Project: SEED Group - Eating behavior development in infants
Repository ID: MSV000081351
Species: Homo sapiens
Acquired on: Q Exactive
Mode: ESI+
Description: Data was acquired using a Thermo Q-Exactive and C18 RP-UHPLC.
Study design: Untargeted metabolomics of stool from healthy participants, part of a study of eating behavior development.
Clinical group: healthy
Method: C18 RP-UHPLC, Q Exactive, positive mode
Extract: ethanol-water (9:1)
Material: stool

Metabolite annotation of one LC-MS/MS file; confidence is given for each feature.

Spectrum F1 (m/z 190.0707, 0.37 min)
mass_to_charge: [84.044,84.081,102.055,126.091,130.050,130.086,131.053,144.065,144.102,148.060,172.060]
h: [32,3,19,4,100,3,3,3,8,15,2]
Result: Level 2: N-acetyl-dl-glutamic acid | C7H11NO5 | [M+H]+ | C(CC(NC(C)=O)C(=O)O)C(=O)O Isomers are not excluded. Compound class: Organic acids and derivatives > Carboxylic acids and derivatives.
Peak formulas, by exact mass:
84.044 = C4H6NO+ (C3H6O4 lost)
84.081 = C5H10N+ (C2H2O5 lost)
102.055 = C4H8NO2+ (C3H4O3 lost)
130.050 = C5H8NO3+ (C2H4O2 lost)
144.065 = C6H10NO3+ (CH2O2 lost)
148.060 = C5H10NO4+ (C2H2O lost)
172.060 = C7H10NO4+ (H2O lost)

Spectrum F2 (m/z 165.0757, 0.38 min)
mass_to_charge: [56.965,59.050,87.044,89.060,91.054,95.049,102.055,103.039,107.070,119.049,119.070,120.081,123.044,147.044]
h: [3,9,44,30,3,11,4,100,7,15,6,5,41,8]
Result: Ion C6H13O5+, likely [M+H]+ of C6H12O5; structure open.
Peak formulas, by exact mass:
59.050 = C3H7O+ (C3H6O4 lost)
87.044 = C4H7O2+ (C2H6O3 lost)
89.060 = C4H9O2+ (C2H4O3 lost)
103.039 = C4H7O3+ (C2H6O2 lost)
107.070 = C4H11O3+ (C2H2O2 lost)
119.070 = C5H11O3+ (CH2O2 lost)

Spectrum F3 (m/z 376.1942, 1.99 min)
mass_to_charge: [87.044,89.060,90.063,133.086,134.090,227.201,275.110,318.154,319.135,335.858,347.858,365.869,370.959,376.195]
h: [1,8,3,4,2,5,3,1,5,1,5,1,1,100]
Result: Ion C15H31NNaO8+, likely [M+Na]+ of C15H31NO8; structure open. Another ion of the same compound would help confirm this.
Peak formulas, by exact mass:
87.044 = C4H7O2+
89.060 = C4H9O2+
227.201 = C14H27O2+ (CH4NNaO6 lost)
275.110 = C10H20NaO7+ (C5H11NO lost)
319.135 = C12H24NaO8+ (C3H7N lost)
376.195 = C15H31NNaO8+ precursor

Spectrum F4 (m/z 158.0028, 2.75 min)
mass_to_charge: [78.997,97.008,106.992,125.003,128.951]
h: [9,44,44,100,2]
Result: Unknown.

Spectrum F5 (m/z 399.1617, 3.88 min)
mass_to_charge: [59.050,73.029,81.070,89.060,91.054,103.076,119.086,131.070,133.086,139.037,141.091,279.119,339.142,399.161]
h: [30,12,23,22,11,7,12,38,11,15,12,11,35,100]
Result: Ion C17H28NaO9+, likely [M+Na]+ of C17H28O9; structure open.
Peak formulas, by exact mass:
59.050 = C3H7O+
73.029 = C3H5O2+
81.070 = C6H9+
89.060 = C4H9O2+
91.054 = C7H7+
103.076 = C5H11O2+
119.086 = C9H11+
131.070 = C6H11O3+
139.037 = C5H8NaO3+
141.091 = C8H13O2+
279.119 = C13H20NaO5+ (C4H8O4 lost)
339.142 = C15H24NaO7+ (C2H4O2 lost)
399.161 = C17H28NaO9+ precursor

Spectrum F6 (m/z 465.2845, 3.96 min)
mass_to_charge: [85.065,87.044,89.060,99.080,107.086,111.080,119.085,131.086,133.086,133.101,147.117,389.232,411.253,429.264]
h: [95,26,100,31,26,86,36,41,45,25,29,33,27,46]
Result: Composition C26H41O7+; not identified further.
Peak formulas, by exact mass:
85.065 = C5H9O+
87.044 = C4H7O2+
99.080 = C6H11O+
107.086 = C8H11+
111.080 = C7H11O+
119.085 = C9H11+
131.086 = C10H11+
147.117 = C11H15+
389.232 = C23H33O5+ (C3H8O2 lost)
411.253 = C26H35O4+ (3 H2O lost)
429.264 = C26H37O5+ (2 H2O lost)

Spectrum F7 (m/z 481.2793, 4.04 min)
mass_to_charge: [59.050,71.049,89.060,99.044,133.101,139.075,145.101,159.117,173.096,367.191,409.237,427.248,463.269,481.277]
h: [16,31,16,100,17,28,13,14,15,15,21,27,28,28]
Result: Ion formula probably C26H41O8+.
Peak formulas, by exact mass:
59.050 = C3H7O+
71.049 = C4H7O+
89.060 = C4H9O2+
99.044 = C5H7O2+
139.075 = C8H11O2+
145.101 = C11H13+
159.117 = C12H15+
173.096 = C12H13O+
367.191 = C23H27O4+ (C3H14O4 lost)
409.237 = C26H33O4+ (H8O4 lost)
427.248 = C26H35O5+ (3 H2O lost)
463.269 = C26H39O7+ (H2O lost)
481.277 = C26H41O8+ precursor

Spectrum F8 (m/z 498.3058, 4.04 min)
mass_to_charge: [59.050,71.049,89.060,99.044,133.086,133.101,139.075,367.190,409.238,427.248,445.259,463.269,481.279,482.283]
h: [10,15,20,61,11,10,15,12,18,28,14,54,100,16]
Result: Ion C26H44NO8+, likely [M+NH4]+ of C26H40O8; structure open.
Peak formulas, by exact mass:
59.050 = C3H7O+
71.049 = C4H7O+
89.060 = C4H9O2+
99.044 = C5H7O2+
139.075 = C8H11O2+
367.190 = C23H27O4+ (C3H17NO4 lost)
409.238 = C26H33O4+ (H11NO4 lost)
427.248 = C26H35O5+ (H9NO3 lost)
445.259 = C26H37O6+ (2 H2O + NH3 lost)
463.269 = C26H39O7+ (H2O + NH3 lost)
481.279 = C26H41O8+ (NH3 lost)

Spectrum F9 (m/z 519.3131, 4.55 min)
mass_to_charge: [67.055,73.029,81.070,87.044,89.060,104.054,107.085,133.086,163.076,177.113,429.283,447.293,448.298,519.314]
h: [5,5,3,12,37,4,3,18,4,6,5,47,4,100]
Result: Ion C24H48NaO10+, likely [M+Na]+ of C24H48O10; structure open.
Peak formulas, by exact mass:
67.055 = C5H7+
73.029 = C3H5O2+
81.070 = C6H9+
87.044 = C4H7O2+
89.060 = C4H9O2+
107.085 = C8H11+
163.076 = C10H11O2+
447.293 = C21H44NaO8+ (C3H4O2 lost)
519.314 = C24H48NaO10+ precursor
Possible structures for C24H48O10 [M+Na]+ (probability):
CCCCCCCOCCOCCOCCOCCOCCOCCOCCOCCC(=O)O 0.28
CCCCCCCCCCCC(=O)OCC(O)COCC(O)COCC(O)COCC(O)CO 0.05
CCCCCCC(OCC(O)CO)C(O)C(O)C(CCCCCCCC(=O)O)OCC(O)CO 0.04
none of these 0.63

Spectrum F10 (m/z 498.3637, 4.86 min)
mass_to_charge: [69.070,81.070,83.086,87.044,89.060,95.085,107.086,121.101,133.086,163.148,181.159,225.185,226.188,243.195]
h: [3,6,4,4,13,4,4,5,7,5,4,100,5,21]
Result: Ion C24H52NO9+, likely [M+NH4]+ of C24H48O9; structure open. Likely class: Fatty Acyls.
Peak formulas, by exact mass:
81.070 = C6H9+
87.044 = C4H7O2+
89.060 = C4H9O2+
95.085 = C7H11+
121.101 = C9H13+
163.148 = C12H19+
181.159 = C12H21O+
225.185 = C14H25O2+
243.195 = C14H27O3+

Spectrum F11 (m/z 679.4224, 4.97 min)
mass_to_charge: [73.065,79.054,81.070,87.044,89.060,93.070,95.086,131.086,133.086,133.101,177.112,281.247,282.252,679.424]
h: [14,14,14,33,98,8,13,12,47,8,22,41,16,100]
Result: Ion C32H64NaO13+, likely [M+Na]+ of C32H64O13; structure open. Another ion of the same compound would help confirm this.
Peak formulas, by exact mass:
73.065 = C4H9O+
79.054 = C6H7+
81.070 = C6H9+
87.044 = C4H7O2+
89.060 = C4H9O2+
93.070 = C7H9+
95.086 = C7H11+
131.086 = C10H11+
281.247 = C18H33O2+
679.424 = C32H64NaO13+ precursor

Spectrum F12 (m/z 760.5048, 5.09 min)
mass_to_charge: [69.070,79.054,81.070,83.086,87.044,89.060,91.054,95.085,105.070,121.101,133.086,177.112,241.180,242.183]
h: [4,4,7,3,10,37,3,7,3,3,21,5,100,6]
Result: Ion C36H74NO15+, likely [M+NH4]+ of C36H70O15; structure open.
Peak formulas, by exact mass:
81.070 = C6H9+
87.044 = C4H7O2+
89.060 = C4H9O2+
95.085 = C7H11+
241.180 = C14H25O3+

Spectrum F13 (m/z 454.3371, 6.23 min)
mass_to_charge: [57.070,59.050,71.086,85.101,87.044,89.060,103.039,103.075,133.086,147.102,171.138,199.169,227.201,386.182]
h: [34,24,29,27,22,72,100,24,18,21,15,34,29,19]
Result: Ion C22H48NO8+, likely [M+NH4]+ of C22H44O8; structure open. Likely class: Carboxylic acids and derivatives.
Peak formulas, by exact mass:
57.070 = C4H9+
59.050 = C3H7O+
71.086 = C5H11+
85.101 = C6H13+
87.044 = C4H7O2+
89.060 = C4H9O2+
103.039 = C4H7O3+
103.075 = C5H11O2+
147.102 = C7H15O3+
171.138 = C10H19O2+
199.169 = C12H23O2+
227.201 = C14H27O2+
Possible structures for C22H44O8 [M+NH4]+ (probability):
CCCCCCCCCCOCCOCCOCCOCCOCCOCC(=O)O 0.24
none of these 0.76

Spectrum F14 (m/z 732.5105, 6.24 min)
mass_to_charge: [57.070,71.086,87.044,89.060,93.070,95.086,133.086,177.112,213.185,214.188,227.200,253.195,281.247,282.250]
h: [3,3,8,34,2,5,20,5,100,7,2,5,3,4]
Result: Ion C35H74NO14+, likely [M+NH4]+ of C35H70O14; structure open. Likely class: Fatty Acyls.
Peak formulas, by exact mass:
87.044 = C4H7O2+
89.060 = C4H9O2+
95.086 = C7H11+
213.185 = C13H25O2+
253.195 = C19H25+
Possible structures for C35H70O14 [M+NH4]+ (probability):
CCCCCCCCCCC(=O)OCCOCCOCCOCCOCCOCCOCCOCCOCCOCCOCCOCCO (in silico) 0.19
none of these 0.81

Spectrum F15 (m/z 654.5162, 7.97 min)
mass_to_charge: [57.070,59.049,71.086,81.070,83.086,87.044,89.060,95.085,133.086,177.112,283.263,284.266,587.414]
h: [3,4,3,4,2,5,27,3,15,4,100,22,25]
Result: Ion C34H72NO10+, likely [M+NH4]+ of C34H68O10; structure open.
Peak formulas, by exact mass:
59.049 = C3H7O+
87.044 = C4H7O2+
283.263 = C18H35O2+
Possible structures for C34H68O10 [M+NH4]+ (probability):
CCCCCCCCCCCCCCCC(=O)OCCOCCOCCOCCOCCOCCOCCOCCOCC 0.30
CCCCCCCCCCCCCCCCCC(=O)OCCOCCOCCOCCOCCOCCOCCOCCO 0.23
none of these 0.47

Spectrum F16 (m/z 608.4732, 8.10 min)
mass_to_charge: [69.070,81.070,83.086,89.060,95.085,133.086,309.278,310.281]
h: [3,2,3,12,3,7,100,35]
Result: Ion C32H66NO9+, likely [M+NH4]+ of C32H62O9; structure open. Likely class: Fatty Acyls.
Peak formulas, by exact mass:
309.278 = C20H37O2+
Possible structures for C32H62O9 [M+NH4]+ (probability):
CCCCCCCCC=CCCCCCCCC(=O)OCCOCCOCCOCCOCCOCCOCCO (in silico) 0.17
none of these 0.83

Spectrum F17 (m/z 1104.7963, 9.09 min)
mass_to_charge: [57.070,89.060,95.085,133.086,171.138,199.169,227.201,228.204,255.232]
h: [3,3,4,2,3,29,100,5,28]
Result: Unassigned.

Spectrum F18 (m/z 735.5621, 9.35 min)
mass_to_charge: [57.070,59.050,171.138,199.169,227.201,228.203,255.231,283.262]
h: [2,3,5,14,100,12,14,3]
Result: Composition C40H79O11+; not identified further. Another ion of the same compound would help confirm this.
Peak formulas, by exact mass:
171.138 = C10H19O2+
199.169 = C12H23O2+
227.201 = C14H27O2+
255.231 = C16H31O2+
